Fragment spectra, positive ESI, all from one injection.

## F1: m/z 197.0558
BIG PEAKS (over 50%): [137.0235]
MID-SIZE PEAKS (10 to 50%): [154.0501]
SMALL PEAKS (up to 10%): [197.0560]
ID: Ion formula C8H9N2O4+; adduct and structure open. tR 1.4 min.
Fragment ions: 197.0560 = precursor; 154.0501 = C7H8NO3+ loss of HNCO; 137.0235 = C7H5O3+ loss of CH4N2O

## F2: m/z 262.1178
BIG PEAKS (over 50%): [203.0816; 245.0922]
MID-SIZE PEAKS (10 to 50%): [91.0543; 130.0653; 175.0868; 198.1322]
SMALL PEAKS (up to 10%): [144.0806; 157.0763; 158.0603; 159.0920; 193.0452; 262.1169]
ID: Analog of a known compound (O=C(O)CNCc1c[nH]c2ccccc12); mass difference +57.0215, +C2H3NO. (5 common, 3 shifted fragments) Likely C13H15N3O3, observed as [M+H]+. The formula is firmer than the structure. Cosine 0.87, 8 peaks. tR 1.4 min.
Fragment ions: 262.1169 = precursor; 245.0922 = C13H13N2O3+ loss of NH3; 203.0816 = C11H11N2O2+ loss of C2H5NO; 175.0868 = C10H11N2O+ loss of C3H5NO2; 159.0920 = C10H11N2+; 144.0806 = C10H10N+; 130.0653 = C9H8N+

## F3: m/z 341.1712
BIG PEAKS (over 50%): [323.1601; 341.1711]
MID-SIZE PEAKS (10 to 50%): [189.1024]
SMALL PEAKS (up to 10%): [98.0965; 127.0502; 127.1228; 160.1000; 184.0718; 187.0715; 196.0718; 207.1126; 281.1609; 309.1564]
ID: Tentative composition C16H25N2O6+. tR 1.4 min.
Fragment ions: 341.1711 = precursor; 323.1601 = C16H23N2O5+ loss of H2O; 207.1126 = C11H15N2O2+; 189.1024 = C11H13N2O+; 187.0715 = C7H11N2O4+; 98.0965 = C6H12N+

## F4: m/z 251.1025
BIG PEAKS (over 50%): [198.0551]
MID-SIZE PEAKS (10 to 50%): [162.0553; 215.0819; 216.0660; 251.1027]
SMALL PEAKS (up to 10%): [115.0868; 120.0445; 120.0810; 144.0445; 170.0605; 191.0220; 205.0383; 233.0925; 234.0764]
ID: Ion formula C12H15N2O4+; adduct and structure open. tR 1.4 min.
Fragment ions: 251.1027 = precursor; 234.0764 = C12H12NO4+ loss of NH3; 233.0925 = C12H13N2O3+ loss of H2O; 216.0660 = C12H10NO3+ loss of H2O + NH3; 215.0819 = C12H11N2O2+ loss of 2 H2O; 198.0551 = C12H8NO2+ loss of 2 H2O + NH3; 170.0605 = C11H8NO+ loss of CH7NO3; 162.0553 = C9H8NO2+ loss of C3H7NO2; 144.0445 = C9H6NO+; 120.0810 = C8H10N+; 120.0445 = C7H6NO+; 115.0868 = C5H11N2O+

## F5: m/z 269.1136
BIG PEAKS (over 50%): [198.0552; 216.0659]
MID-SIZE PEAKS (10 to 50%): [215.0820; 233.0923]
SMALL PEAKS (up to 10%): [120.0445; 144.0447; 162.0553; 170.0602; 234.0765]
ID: C12H17N2O5+; most likely C12H16N2O5 as [M+H]+. No structure assigned. tR 1.4 min.
Candidates for C12H16N2O5 [M+H]+, with the chance of each: NC(=O)c1ccccc1NC1OCC(O)C(O)C1O (in silico): 10%; not listed: 90%
Fragment ions: 234.0765 = C12H12NO4+ loss of H2O + NH3; 233.0923 = C12H13N2O3+ loss of 2 H2O; 216.0659 = C12H10NO3+ loss of 2 H2O + NH3; 215.0820 = C12H11N2O2+ loss of 3 H2O; 198.0552 = C12H8NO2+ loss of H9NO3; 170.0602 = C11H8NO+ loss of CH9NO4; 162.0553 = C9H8NO2+; 120.0445 = C7H6NO+

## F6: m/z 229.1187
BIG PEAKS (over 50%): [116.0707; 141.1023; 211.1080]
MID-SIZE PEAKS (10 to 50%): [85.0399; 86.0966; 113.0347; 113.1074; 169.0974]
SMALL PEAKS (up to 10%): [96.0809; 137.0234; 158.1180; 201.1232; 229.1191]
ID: Ion formula C10H17N2O4+; adduct and structure open. Likely class: Carboxylic acids and derivatives. tR 1.4 min.
Fragment ions: 229.1191 = precursor; 211.1080 = C10H15N2O3+ loss of H2O; 169.0974 = C8H13N2O2+ loss of C2H4O2; 141.1023 = C7H13N2O+ loss of C3H4O3; 137.0234 = C7H5O3+ loss of C3H12N2O; 116.0707 = C5H10NO2+; 113.1074 = C6H13N2+; 113.0347 = C4H5N2O2+; 86.0966 = C5H12N+; 85.0399 = C3H5N2O+

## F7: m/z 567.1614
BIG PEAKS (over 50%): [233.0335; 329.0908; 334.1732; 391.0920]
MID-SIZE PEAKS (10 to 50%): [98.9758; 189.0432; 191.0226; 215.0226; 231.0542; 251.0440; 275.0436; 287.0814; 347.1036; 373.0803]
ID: Unassigned. tR 1.4 min.

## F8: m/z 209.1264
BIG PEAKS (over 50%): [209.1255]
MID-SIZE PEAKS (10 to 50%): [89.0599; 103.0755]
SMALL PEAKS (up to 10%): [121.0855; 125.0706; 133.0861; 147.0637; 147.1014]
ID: Ion formula C9H18N2NaO2+; adduct and structure open. This ion alone may not settle the call. tR 1.4 min.
Fragment ions: 209.1255 = precursor; 103.0755 = C5H11O2+

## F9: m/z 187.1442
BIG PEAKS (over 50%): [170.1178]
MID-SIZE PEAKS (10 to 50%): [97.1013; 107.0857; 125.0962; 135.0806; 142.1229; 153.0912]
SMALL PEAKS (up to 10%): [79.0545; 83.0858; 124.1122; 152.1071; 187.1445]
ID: Ion formula C9H19N2O2+; adduct and structure open. tR 1.5 min.
Candidates for C9H18N2O2 [M+H]+, with the chance of each: nonanediamide, NC(=O)CCCCCCCC(N)=O: 37%; not listed: 63%
Fragment ions: 187.1445 = precursor; 170.1178 = C9H16NO2+ loss of NH3; 152.1071 = C9H14NO+ loss of H2O + NH3; 142.1229 = C8H16NO+ loss of CH3NO; 125.0962 = C8H13O+ loss of CH6N2O; 124.1122 = C8H14N+ loss of CH5NO2; 107.0857 = C8H11+ loss of CH8N2O2; 97.1013 = C7H13+ loss of C2H6N2O2; 83.0858 = C6H11+

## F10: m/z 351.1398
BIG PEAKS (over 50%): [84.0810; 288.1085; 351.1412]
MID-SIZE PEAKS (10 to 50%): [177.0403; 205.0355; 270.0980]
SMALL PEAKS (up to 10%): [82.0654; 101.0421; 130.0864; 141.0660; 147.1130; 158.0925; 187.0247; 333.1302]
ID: C14H27N2O4S2+; most likely C14H26N2O4S2 as [M+H]+. No structure assigned. tR 1.5 min.
Fragment ions: 351.1412 = precursor; 333.1302 = C14H25N2O3S2+ loss of H2O; 288.1085 = C13H22NO2S2+ loss of CH5NO2; 270.0980 = C13H20NOS2+ loss of CH7NO3; 205.0355 = C8H13O2S2+; 187.0247 = C8H11OS2+; 177.0403 = C7H13OS2+; 147.1130 = C6H15N2O2+; 130.0864 = C6H12NO2+; 101.0421 = C5H9S+; 84.0810 = C5H10N+; 82.0654 = C5H8N+

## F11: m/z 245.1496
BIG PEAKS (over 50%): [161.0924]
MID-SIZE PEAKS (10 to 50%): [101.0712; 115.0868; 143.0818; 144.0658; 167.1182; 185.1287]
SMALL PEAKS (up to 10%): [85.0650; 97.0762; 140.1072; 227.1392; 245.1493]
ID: C11H21N2O4+; most likely C11H20N2O4 as [M+H]+. No structure assigned. Likely class: Carboxylic acids and derivatives. tR 1.5 min.
Candidates for C11H20N2O4 [M+H]+, with the chance of each: CCCCC(=O)NC(CCNC(C)=O)C(=O)O (in silico): 11%; CC(=O)NCCC(NC(=O)CC(C)C)C(=O)O (in silico): 4%; CCCCC(=O)NC(CCCC(N)=O)C(=O)O (in silico): 3%; not listed: 82%
Fragment ions: 245.1493 = precursor; 227.1392 = C11H19N2O3+ loss of H2O; 185.1287 = C9H17N2O2+ loss of C2H4O2; 167.1182 = C9H15N2O+ loss of C2H6O3; 161.0924 = C6H13N2O3+ loss of C5H8O; 144.0658 = C6H10NO3+; 143.0818 = C6H11N2O2+; 115.0868 = C5H11N2O+; 101.0712 = C4H9N2O+

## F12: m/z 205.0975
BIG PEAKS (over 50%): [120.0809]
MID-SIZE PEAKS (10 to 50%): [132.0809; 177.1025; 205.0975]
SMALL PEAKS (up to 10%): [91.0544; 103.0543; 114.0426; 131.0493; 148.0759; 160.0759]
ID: Ion formula C11H13N2O2+; adduct and structure open. Likely class: Carboxylic acids and derivatives. tR 1.5 min.
Fragment ions: 205.0975 = precursor; 177.1025 = C10H13N2O+ loss of CO; 160.0759 = C10H10NO+ loss of CH3NO; 148.0759 = C9H10NO+ loss of C2H3NO; 132.0809 = C9H10N+ loss of C2H3NO2; 131.0493 = C9H7O+ loss of C2H6N2O; 120.0809 = C8H10N+ loss of C3H3NO2; 91.0544 = C7H7+

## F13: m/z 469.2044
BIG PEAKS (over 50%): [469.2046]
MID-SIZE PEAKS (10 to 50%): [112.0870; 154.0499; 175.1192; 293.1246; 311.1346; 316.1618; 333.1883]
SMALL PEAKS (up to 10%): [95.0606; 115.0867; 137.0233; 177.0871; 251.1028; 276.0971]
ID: C19H29N6O8+; most likely C19H28N6O8 as [M+H]+. No structure assigned. tR 1.5 min.
Candidates for C19H28N6O8 [M+H]+, with the chance of each: N=C(N)NCCCC(NC(=O)c1cccc(O)c1O)C(=O)NC(CCCN(O)C=O)C(=O)O (in silico): 16%; not listed: 84%
Fragment ions: 469.2046 = precursor; 333.1883 = C12H25N6O5+; 316.1618 = C12H22N5O5+; 311.1346 = C13H19N4O5+; 177.0871 = C6H13N2O4+; 175.1192 = C6H15N4O2+; 154.0499 = C7H8NO3+; 137.0233 = C7H5O3+; 115.0867 = C5H11N2O+; 112.0870 = C5H10N3+; 95.0606 = C5H7N2+

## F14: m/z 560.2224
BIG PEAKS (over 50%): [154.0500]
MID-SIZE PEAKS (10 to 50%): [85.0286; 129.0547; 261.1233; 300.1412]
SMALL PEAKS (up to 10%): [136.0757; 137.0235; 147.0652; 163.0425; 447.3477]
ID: Unknown. tR 1.5 min.

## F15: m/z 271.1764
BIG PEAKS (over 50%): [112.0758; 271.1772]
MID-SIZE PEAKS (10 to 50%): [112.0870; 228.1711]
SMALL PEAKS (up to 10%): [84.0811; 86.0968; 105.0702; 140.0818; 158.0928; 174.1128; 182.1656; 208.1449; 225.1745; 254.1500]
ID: Tentative composition C12H23N4O3+. tR 1.5 min.
Fragment ions: 271.1772 = precursor; 254.1500 = C12H20N3O3+ loss of NH3; 228.1711 = C11H22N3O2+ loss of HNCO; 208.1449 = C11H18N3O+ loss of CH5NO2; 182.1656 = C10H20N3+ loss of C2H3NO3; 174.1128 = C8H16NO3+ loss of C4H7N3; 158.0928 = C6H12N3O2+; 112.0870 = C5H10N3+; 112.0758 = C6H10NO+; 105.0702 = C8H9+; 84.0811 = C5H10N+

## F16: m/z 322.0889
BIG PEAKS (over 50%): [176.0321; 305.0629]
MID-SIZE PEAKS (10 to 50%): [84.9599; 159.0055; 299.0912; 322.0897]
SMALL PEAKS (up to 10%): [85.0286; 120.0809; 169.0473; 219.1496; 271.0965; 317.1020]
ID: C13H17NNaO7+; most likely C13H17NO7 as [M+Na]+. No structure assigned. Likely class: Organooxygen compounds. This ion alone may not settle the call. tR 1.5 min.
Fragment ions: 322.0897 = precursor; 305.0629 = C13H14NaO7+ loss of NH3; 176.0321 = C7H7NNaO3+; 169.0473 = C6H10NaO4+; 159.0055 = C7H4NaO3+; 120.0809 = C8H10N+

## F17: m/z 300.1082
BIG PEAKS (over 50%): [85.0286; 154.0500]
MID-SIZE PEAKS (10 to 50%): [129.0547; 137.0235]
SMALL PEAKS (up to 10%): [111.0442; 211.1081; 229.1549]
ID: C13H18NO7+; most likely C13H17NO7 as [M+H]+. No structure assigned. tR 1.5 min.
Fragment ions: 154.0500 = C7H8NO3+; 137.0235 = C7H5O3+; 129.0547 = C6H9O3+; 111.0442 = C6H7O2+; 85.0286 = C4H5O2+

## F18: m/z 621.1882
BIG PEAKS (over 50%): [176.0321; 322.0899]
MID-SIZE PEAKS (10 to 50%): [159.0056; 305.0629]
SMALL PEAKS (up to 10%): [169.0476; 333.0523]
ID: Not annotated. tR 1.6 min.

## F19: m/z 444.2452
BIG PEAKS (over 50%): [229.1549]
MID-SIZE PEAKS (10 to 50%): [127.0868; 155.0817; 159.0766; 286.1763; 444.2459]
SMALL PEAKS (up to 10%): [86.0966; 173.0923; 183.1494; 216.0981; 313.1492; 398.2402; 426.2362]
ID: C19H34N5O7+; most likely C19H33N5O7 as [M+H]+. No structure assigned. tR 1.6 min.
Candidates for C19H33N5O7 [M+H]+, with the chance of each: CC(C)CC(NC(=O)C1CCCN1C(=O)CNC(=O)CNC(=O)C(N)C(C)O)C(=O)O (in silico): 7%; CCC(C)C(NC(=O)C1CCCN1C(=O)CNC(=O)CNC(=O)C(N)C(C)O)C(=O)O (in silico): 5%; CCC(C)C(NC(=O)C1CCCN1C(=O)CNC(=O)C(C)NC(=O)C(N)CO)C(=O)O (in silico): 4%; not listed: 84%
Fragment ions: 444.2459 = precursor; 398.2402 = C18H32N5O5+ loss of CH2O2; 313.1492 = C13H21N4O5+; 286.1763 = C13H24N3O4+; 229.1549 = C11H21N2O3+; 216.0981 = C8H14N3O4+; 183.1494 = C10H19N2O+; 159.0766 = C6H11N2O3+; 155.0817 = C7H11N2O2+; 127.0868 = C6H11N2O+; 86.0966 = C5H12N+

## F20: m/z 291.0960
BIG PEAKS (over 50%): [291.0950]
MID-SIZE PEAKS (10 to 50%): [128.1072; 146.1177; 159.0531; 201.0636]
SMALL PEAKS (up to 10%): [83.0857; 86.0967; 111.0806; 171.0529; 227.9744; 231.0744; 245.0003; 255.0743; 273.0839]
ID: C12H16N2NaO5+; most likely C12H16N2O5 as [M+Na]+. No structure assigned. tR 1.6 min.
Fragment ions: 291.0950 = precursor; 273.0839 = C12H14N2NaO4+ loss of H2O; 231.0744 = C10H12N2NaO3+ loss of C2H4O2; 201.0636 = C9H10N2NaO2+ loss of C3H6O3; 171.0529 = C8H8N2NaO+; 159.0531 = C7H8N2NaO+; 128.1072 = C7H14NO+; 111.0806 = C7H11O+; 86.0967 = C5H12N+; 83.0857 = C6H11+

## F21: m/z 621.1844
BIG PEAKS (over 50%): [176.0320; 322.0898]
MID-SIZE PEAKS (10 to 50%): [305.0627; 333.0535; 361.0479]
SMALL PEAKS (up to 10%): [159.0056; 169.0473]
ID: Unknown. tR 1.6 min.

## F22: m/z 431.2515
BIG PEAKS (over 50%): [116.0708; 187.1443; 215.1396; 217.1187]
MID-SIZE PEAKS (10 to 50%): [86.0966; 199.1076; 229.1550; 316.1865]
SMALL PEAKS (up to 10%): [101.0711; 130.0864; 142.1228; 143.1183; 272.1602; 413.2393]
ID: C19H35N4O7+; most likely C19H34N4O7 as [M+H]+. No structure assigned. Likely class: Carboxylic acids and derivatives. tR 1.6 min.
Candidates for C19H34N4O7 [M+H]+, with the chance of each: CC(C)CC(NC(=O)C(N)C(C)O)C(=O)NC(C(=O)N1CCCC1C(=O)O)C(C)O (in silico): 14%; CCC(C)C(NC(=O)C(N)C(C)O)C(=O)NC(C(=O)N1CCCC1C(=O)O)C(C)O (in silico): 6%; not listed: 80%
Fragment ions: 413.2393 = C19H33N4O6+ loss of H2O; 316.1865 = C14H26N3O5+; 272.1602 = C12H22N3O4+; 229.1550 = C11H21N2O3+; 217.1187 = C9H17N2O4+; 215.1396 = C10H19N2O3+; 199.1076 = C9H15N2O3+; 187.1443 = C9H19N2O2+; 143.1183 = C7H15N2O+; 130.0864 = C6H12NO2+; 116.0708 = C5H10NO2+; 101.0711 = C4H9N2O+; 86.0966 = C5H12N+

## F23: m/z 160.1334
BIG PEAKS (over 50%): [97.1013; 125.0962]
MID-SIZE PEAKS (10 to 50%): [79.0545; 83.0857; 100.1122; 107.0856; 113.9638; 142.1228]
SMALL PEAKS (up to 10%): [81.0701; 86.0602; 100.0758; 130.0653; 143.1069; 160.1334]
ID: Ion formula C8H18NO2+; adduct and structure open. tR 1.6 min.
Fragment ions: 160.1334 = precursor; 143.1069 = C8H15O2+ loss of NH3; 142.1228 = C8H16NO+ loss of H2O; 125.0962 = C8H13O+ loss of H2O + NH3; 107.0856 = C8H11+ loss of 2 H2O + NH3; 100.1122 = C6H14N+ loss of C2H4O2; 100.0758 = C5H10NO+ loss of C3H8O; 97.1013 = C7H13+ loss of CH5NO2; 86.0602 = C4H8NO+ loss of C4H10O; 83.0857 = C6H11+ loss of C2H7NO2; 81.0701 = C6H9+ loss of C2H9NO2; 79.0545 = C6H7+ loss of C2H11NO2

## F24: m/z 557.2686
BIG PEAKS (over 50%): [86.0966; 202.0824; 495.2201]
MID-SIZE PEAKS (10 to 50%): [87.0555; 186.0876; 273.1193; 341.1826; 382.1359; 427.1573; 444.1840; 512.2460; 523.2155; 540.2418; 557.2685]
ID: C22H37N8O9+; most likely C22H36N8O9 as [M+H]+. No structure assigned. tR 1.7 min.
Fragment ions: 557.2685 = precursor; 540.2418 = C22H34N7O9+ loss of NH3; 512.2460 = C21H34N7O8+ loss of CH3NO; 495.2201 = C21H31N6O8+ loss of CH6N2O; 444.1840 = C16H26N7O8+; 427.1573 = C16H23N6O8+; 382.1359 = C15H20N5O7+; 202.0824 = C7H12N3O4+; 186.0876 = C7H12N3O3+; 87.0555 = C3H7N2O+; 86.0966 = C5H12N+

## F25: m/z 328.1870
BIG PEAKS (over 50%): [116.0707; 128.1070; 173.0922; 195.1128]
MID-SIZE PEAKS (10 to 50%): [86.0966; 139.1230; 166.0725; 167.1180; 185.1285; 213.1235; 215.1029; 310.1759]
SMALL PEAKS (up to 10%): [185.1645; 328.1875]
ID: C15H26N3O5+; most likely C15H25N3O5 as [M+H]+. No structure assigned. tR 1.7 min.
Fragment ions: 328.1875 = precursor; 310.1759 = C15H24N3O4+ loss of H2O; 215.1029 = C9H15N2O4+; 213.1235 = C10H17N2O3+; 195.1128 = C10H15N2O2+; 185.1645 = C10H21N2O+; 185.1285 = C9H17N2O2+; 173.0922 = C7H13N2O3+; 167.1180 = C9H15N2O+; 139.1230 = C8H15N2+; 128.1070 = C7H14NO+; 116.0707 = C5H10NO2+; 86.0966 = C5H12N+

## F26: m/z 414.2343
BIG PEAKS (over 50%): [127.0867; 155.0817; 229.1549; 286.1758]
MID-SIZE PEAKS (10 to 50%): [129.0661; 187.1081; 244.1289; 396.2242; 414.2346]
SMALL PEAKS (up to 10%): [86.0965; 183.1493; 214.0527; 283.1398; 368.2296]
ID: C18H32N5O6+; most likely C18H31N5O6 as [M+H]+. No structure assigned. tR 1.7 min.
Fragment ions: 414.2346 = precursor; 396.2242 = C18H30N5O5+ loss of H2O; 368.2296 = C17H30N5O4+ loss of CH2O2; 286.1758 = C13H24N3O4+; 283.1398 = C12H19N4O4+; 244.1289 = C10H18N3O4+; 229.1549 = C11H21N2O3+; 187.1081 = C8H15N2O3+; 183.1493 = C10H19N2O+; 155.0817 = C7H11N2O2+; 129.0661 = C5H9N2O2+; 127.0867 = C6H11N2O+; 86.0965 = C5H12N+

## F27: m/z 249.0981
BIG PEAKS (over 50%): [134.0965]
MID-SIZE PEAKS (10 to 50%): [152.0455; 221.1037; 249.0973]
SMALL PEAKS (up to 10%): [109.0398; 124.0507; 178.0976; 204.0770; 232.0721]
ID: C11H13N4O3+; most likely C11H12N4O3 as [M+H]+. No structure assigned. tR 1.7 min.
Fragment ions: 249.0973 = precursor; 221.1037 = C10H13N4O2+ loss of CO; 178.0976 = C9H12N3O+ loss of C2HNO2; 152.0455 = C6H6N3O2+ loss of C5H7NO; 134.0965 = C9H12N+; 109.0398 = C5H5N2O+

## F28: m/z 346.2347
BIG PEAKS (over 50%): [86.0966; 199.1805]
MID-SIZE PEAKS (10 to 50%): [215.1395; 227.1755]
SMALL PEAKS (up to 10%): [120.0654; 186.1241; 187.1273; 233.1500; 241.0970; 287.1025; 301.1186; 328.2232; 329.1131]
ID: C16H32N3O5+; most likely C16H31N3O5 as [M+H]+. No structure assigned. Likely class: Polypeptides. tR 1.7 min.
Fragment ions: 328.2232 = C16H30N3O4+ loss of H2O; 233.1500 = C10H21N2O4+; 227.1755 = C12H23N2O2+; 215.1395 = C10H19N2O3+; 199.1805 = C11H23N2O+; 86.0966 = C5H12N+

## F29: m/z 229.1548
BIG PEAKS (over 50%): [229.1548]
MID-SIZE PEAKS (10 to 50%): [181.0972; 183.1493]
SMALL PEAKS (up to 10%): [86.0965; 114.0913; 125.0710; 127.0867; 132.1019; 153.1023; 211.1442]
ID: C11H21N2O3+; most likely C11H20N2O3 as [M+H]+. No structure assigned. tR 1.8 min.
Fragment ions: 229.1548 = precursor; 211.1442 = C11H19N2O2+ loss of H2O; 183.1493 = C10H19N2O+ loss of CH2O2; 181.0972 = C9H13N2O2+ loss of C2H8O; 153.1023 = C8H13N2O+ loss of C3H8O2; 132.1019 = C6H14NO2+ loss of C5H7NO; 127.0867 = C6H11N2O+; 125.0710 = C6H9N2O+; 86.0965 = C5H12N+

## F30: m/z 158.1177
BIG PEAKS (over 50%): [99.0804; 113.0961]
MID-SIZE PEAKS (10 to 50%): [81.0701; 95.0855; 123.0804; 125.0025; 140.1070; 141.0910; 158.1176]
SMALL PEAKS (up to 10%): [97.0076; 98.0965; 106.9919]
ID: C8H16NO2+; most likely C8H15NO2 as [M+H]+. No structure assigned. tR 1.8 min.
Candidates for C8H15NO2 [M+H]+, with the chance of each: 7-oxooctanamide, CC(=O)CCCCCC(N)=O: 6%; CC(=O)CCC(C)CC(N)=O (in silico): 5%; not listed: 89%
Fragment ions: 158.1176 = precursor; 141.0910 = C8H13O2+ loss of NH3; 140.1070 = C8H14NO+ loss of H2O; 123.0804 = C8H11O+ loss of H2O + NH3; 113.0961 = C7H13O+ loss of CH3NO; 99.0804 = C6H11O+ loss of C2H5NO; 98.0965 = C6H12N+ loss of C2H4O2; 95.0855 = C7H11+ loss of CH5NO2; 81.0701 = C6H9+ loss of C2H7NO2

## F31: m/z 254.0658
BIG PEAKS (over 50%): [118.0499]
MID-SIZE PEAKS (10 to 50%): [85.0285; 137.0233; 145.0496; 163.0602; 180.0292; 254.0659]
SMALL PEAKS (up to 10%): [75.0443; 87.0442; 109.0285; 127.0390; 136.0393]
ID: Tentative composition C11H12NO6+. tR 1.8 min.
Fragment ions: 254.0659 = precursor; 180.0292 = C8H6NO4+ loss of C3H6O2; 145.0496 = C6H9O4+; 137.0233 = C7H5O3+; 127.0390 = C6H7O3+; 118.0499 = C4H8NO3+; 87.0442 = C4H7O2+; 85.0285 = C4H5O2+

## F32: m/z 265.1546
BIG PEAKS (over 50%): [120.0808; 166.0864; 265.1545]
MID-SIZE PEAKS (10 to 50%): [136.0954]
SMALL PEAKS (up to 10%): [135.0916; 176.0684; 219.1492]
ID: C14H21N2O3+; most likely C14H20N2O3 as [M+H]+. No structure assigned. tR 1.8 min.
Candidates for C14H20N2O3 [M+H]+, with the chance of each: Valylphenylalanine, CC(C)C(N)C(=O)NC(Cc1ccccc1)C(=O)O: 30%; not listed: 70%
Fragment ions: 265.1545 = precursor; 219.1492 = C13H19N2O+ loss of CH2O2; 166.0864 = C9H12NO2+ loss of C5H9NO; 135.0916 = C8H11N2+; 120.0808 = C8H10N+

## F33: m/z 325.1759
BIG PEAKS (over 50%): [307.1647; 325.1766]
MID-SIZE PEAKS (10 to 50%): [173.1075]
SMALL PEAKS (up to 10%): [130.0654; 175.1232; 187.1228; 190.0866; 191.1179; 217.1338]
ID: C16H25N2O5+; most likely C16H24N2O5 as [M+H]+. No structure assigned. tR 1.8 min.
Fragment ions: 325.1766 = precursor; 307.1647 = C16H23N2O4+ loss of H2O; 217.1338 = C13H17N2O+; 191.1179 = C11H15N2O+; 190.0866 = C11H12NO2+; 187.1228 = C12H15N2+; 175.1232 = C11H15N2+; 173.1075 = C11H13N2+; 130.0654 = C9H8N+

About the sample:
Organism or sample type: Amycolatopsis
Mass spectrometer: Q-Exactive
Preparation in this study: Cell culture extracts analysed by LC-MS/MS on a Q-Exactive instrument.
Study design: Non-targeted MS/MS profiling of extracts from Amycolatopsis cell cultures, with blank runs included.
Method: Q-Exactive LC-MS/MS
Material: cell culture extract
Title: Amycolatopsis Extracts
